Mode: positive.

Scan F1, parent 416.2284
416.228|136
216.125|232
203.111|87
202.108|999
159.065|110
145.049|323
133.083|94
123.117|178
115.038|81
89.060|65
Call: Ion C20H34NO8+, likely [M+H]+ of C20H33NO8; structure open. Eluted at 3.0 min.
Fragment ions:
  89.060 C4H9O2+
  115.038 C5H7O3+
  123.117 C9H15+
  145.049 C6H9O4+
  159.065 C7H11O4+
  202.108 C9H16NO4+
  416.228 precursor

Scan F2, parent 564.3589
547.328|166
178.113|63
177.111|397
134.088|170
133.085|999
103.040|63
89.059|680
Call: [M+NH4]+ of C24H50O13. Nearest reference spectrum dodecaethylene glycol, OCCOCCOCCOCCOCCOCCOCCOCCOCCOCCOCCOCCO; the fit is partial, so an isomer is as likely. Compound class: Organic oxygen compounds > Organooxygen compounds. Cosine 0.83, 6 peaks. Eluted at 3.3 min.
Fragment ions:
  89.059 C4H9O2+
  133.085 C6H13O3+
  177.111 C8H17O4+
  547.328 C24H51O13+

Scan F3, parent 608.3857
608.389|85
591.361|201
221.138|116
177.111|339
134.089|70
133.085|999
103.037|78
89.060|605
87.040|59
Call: C26H54O14, [M+NH4]+: HO-PEG13-OH or an isomer (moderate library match). OCCOCCOCCOCCOCCOCCOCCOCCOCCOCCOCCOCCOCCO. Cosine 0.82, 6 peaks. Eluted at 3.4 min.
Fragment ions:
  89.060 C4H9O2+
  133.085 C6H13O3+
  177.111 C8H17O4+
  221.138 C10H21O5+
  608.389 precursor

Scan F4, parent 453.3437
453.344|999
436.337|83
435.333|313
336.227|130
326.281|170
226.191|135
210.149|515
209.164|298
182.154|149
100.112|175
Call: Ion formula C24H45N4O4+; adduct and structure open. Likely class: Lactams. Eluted at 3.3 min.
Fragment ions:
  100.112 C6H14N+
  182.154 C11H20NO+
  209.164 C12H21N2O+
  210.149 C12H20NO2+
  226.191 C12H24N3O+
  326.281 C18H36N3O2+
  336.227 C18H30N3O3+
  435.333 C24H43N4O3+
  453.344 precursor

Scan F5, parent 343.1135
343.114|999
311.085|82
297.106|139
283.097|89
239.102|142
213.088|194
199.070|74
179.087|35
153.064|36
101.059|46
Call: Formula only (level 4): C14H18N2O8, [M+H]+. Eluted at 0.9 min.
Fragment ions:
  101.059 C5H9O2+
  199.070 C8H11N2O4+
  213.088 C9H13N2O4+
  239.102 C11H15N2O4+
  297.106 C13H17N2O6+
  311.085 C13H15N2O7+
  343.114 precursor

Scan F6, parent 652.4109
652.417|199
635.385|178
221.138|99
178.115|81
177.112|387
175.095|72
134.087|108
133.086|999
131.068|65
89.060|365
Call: Formula C28H58O15, ion [M+NH4]+. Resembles HO-PEG14-OH (OCCOCCOCCOCCOCCOCCOCCOCCOCCOCCOCCOCCOCCOCCO) but not peak for peak; possibly an isomer. Eluted at 3.5 min.
Fragment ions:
  89.060 C4H9O2+
  133.086 C6H13O3+
  175.095 C8H15O4+
  177.112 C8H17O4+
  221.138 C10H21O5+
  652.417 precursor

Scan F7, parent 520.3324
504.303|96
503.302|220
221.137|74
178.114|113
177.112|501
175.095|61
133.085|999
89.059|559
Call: C22H46O12, [M+NH4]+: undecaethylene glycol or an isomer (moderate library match). OCCOCCOCCOCCOCCOCCOCCOCCOCCOCCOCCO. Compound class: Organic oxygen compounds / Organooxygen compounds. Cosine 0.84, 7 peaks. Eluted at 3.2 min.
Fragment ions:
  89.059 C4H9O2+
  133.085 C6H13O3+
  175.095 C8H15O4+
  177.112 C8H17O4+
  221.137 C10H21O5+
  503.302 C22H47O12+

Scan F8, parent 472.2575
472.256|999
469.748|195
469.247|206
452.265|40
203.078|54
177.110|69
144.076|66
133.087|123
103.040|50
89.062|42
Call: Not annotated. Eluted at 3.8 min.

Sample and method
Acquired on: impact
Run type: blank
Method: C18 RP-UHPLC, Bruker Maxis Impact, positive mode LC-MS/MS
